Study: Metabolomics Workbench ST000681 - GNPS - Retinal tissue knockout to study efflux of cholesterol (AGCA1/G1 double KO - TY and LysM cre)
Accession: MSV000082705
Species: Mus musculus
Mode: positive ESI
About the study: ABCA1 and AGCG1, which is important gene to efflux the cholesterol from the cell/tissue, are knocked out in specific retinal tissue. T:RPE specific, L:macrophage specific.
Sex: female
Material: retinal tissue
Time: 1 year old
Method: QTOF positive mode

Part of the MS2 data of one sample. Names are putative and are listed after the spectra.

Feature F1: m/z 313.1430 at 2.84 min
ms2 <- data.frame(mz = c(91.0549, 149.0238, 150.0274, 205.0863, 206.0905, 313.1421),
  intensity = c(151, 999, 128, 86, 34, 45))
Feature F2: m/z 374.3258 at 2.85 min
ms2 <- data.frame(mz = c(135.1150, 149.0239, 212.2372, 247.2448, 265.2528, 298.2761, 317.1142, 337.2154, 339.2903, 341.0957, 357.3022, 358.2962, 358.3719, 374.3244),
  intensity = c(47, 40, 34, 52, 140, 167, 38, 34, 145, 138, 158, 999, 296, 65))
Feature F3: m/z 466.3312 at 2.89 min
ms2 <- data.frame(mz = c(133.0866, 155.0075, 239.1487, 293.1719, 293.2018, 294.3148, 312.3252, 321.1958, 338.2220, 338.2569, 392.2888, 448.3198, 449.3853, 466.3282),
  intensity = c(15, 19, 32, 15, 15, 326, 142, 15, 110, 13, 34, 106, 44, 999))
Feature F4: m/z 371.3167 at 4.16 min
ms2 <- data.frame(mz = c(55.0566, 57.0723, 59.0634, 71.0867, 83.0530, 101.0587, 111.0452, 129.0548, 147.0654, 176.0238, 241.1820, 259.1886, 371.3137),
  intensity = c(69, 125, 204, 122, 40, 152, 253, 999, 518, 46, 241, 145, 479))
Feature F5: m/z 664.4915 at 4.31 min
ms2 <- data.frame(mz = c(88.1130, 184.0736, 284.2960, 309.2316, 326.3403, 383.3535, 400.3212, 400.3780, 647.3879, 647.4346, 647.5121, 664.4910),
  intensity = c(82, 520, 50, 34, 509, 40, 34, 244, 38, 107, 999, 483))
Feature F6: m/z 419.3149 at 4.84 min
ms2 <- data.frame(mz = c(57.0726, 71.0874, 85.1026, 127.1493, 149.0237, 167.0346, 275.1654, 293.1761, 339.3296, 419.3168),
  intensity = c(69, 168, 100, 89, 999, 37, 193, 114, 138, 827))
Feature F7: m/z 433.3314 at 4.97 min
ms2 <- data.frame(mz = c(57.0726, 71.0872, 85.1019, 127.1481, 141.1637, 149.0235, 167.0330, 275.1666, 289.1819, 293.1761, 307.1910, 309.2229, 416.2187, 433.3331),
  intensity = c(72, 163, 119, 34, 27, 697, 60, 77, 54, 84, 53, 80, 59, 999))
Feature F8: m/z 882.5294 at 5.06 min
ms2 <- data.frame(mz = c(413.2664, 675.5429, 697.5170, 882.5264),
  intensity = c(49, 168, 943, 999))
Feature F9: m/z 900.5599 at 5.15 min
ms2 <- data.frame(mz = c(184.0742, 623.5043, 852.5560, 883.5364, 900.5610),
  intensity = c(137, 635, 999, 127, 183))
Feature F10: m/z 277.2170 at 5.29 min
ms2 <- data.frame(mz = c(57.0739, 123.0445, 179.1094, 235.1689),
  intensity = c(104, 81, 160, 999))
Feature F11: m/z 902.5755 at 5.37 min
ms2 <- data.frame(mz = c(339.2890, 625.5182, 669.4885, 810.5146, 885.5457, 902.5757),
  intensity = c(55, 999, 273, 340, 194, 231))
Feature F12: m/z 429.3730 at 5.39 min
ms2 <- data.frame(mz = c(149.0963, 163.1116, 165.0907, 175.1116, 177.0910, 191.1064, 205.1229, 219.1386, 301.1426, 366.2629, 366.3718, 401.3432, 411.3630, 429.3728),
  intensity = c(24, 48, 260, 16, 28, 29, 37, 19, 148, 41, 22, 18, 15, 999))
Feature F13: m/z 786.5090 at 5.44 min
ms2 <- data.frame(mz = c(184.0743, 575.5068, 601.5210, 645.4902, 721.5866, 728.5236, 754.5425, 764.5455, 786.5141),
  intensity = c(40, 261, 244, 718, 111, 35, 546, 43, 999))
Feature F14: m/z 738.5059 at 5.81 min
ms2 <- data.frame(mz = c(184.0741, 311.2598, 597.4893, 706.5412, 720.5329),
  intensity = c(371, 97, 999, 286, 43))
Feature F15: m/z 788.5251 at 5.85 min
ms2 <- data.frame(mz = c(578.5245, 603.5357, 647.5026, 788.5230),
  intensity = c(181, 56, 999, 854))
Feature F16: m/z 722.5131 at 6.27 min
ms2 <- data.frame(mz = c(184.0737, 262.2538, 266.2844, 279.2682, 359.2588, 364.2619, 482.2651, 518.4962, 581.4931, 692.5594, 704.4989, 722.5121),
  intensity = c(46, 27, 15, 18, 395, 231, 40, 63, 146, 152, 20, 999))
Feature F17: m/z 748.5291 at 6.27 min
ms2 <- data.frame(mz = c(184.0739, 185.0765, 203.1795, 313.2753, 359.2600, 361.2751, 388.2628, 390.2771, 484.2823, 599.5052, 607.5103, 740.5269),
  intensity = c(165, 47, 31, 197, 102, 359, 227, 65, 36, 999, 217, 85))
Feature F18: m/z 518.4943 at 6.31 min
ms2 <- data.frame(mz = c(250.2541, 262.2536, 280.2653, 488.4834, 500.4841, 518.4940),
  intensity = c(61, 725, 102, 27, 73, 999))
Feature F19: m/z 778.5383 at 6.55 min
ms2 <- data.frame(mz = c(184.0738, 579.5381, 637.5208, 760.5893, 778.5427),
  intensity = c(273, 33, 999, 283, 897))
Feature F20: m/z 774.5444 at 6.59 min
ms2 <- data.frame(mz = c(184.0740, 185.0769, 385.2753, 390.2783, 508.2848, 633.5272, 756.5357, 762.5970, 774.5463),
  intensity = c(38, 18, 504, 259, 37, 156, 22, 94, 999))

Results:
F1 (313.1430): [M+H]+ of Benzyl butyl phthalate (C19H20O4); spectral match. CCCCOC(=O)c1ccccc1C(=O)OCc1ccccc1 No standard was run, so an isomer is possible.
F2 (374.3258): Main product ions: 358.2962 C20H40NO4+, 357.3022 C21H41O4+, 339.2903 C21H39O3+, 298.2761 C18H36NO2+, 265.2528 C18H33O+. The ion is C21H44NO4+. Likely class: Glycerolipids.
F3 (466.3312): Peaks explained: 448.3198 C23H47NO5P+, 312.3252 C20H42NO+, 294.3148 C20H40N+. Ion C23H49NO6P+, likely [M+H]+ of C23H48NO6P; structure open. Likely class: Glycerophospholipids.
F4 (371.3167): Ion formula probably C22H43O4+. This ion alone may not settle the call.
F5 (664.4915): Fragment formulas: 400.3780 C24H50NO3+, 326.3403 C21H44NO+, 284.2960 C18H38NO+, 184.0736 C5H15NO4P+, 88.1130 C5H14N+. Fragments are those of a phosphatidylcholine. Mass fits PC 27:0, C35H70NO8P, as [M+H]+. Sum composition; the individual chains are not resolved.
F6 (419.3149): The ion is C26H43O4+. Likely class: Benzene and substituted derivatives.
F7 (433.3314): Main product ions: 293.1761 C17H25O4+, 149.0235 C8H5O3+, 85.1019 C6H13+. The ion is C27H45O4+.
F8 (882.5294): PS 44:11, C50H76NO10P, [M+H]+; phosphatidylserine by its class-specific fragments. Only the total of carbons and double bonds is known.
F9 (900.5599): Level 3: PI 38:6 | C47H79O13P | [M+NH4]+.
F10 (277.2170): Ion C18H29O2+, likely [M+H]+ of C18H28O2; structure open.
F11 (902.5755): The ion is C47H85NO13P+. Likely class: Glycerophospholipids.
F12 (429.3730): Fragments: 205.1229 C13H17O2+, 165.0907 C10H13O2+, 163.1116 C11H15O+. The ion is C29H49O2+. Likely class: Prenol lipids.
Possible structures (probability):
- Cc1c(C)c2c(c(C)c1O)C=CC(C)(CCCC(C)CCCC(C)CCCC(C)C)O2 as [M+H]+ (0.12)
- Tocopherylquinone, CC1=C(C)C(=O)C(CCC(C)(O)CCCC(C)CCCC(C)CCCC(C)C)=C(C)C1=O as [M+H-H2O]+ (0.09)
- Cc1c(C)c2c(c(C)c1O)CCC(C)(CCCC(C)CCCC(C)CCCC(C)(C)O)O2 as [M+H-H2O]+ (0.04)
- 13-hydroxy-alpha-tocopherol, Cc1c(C)c2c(c(C)c1O)CCC(C)(CCCC(C)CCCC(C)CCCC(C)CO)O2 as [M+H-H2O]+ (0.03)
- not listed (0.72)
F13 (786.5090): Fragment formulas: 601.5210 C39H69O4+, 575.5068 C37H67O4+. Precursor ion composition C45H73NO8P+; no structure assigned.
F14 (738.5059): The ion is C41H73NO8P+.
F15 (788.5251): phosphatidylethanolamine; PE 40:8; C45H74NO8P; [M+H]+.
F16 (722.5131): Fragments: 518.4962 C34H64NO2+, 359.2588 C23H35O3+. The ion is C41H73NO7P+.
F17 (748.5291): The ion is C43H75NO7P+. Likely class: Glycerophospholipids.
F18 (518.4943): Main product ions: 280.2653 C18H34NO+, 262.2536 C18H32N+. The ion is C34H64NO2+.
F19 (778.5383): The ion is C44H77NO8P+. Likely class: Glycerophospholipids.
F20 (774.5444): The ion is C45H77NO7P+. Likely class: Glycerophospholipids.
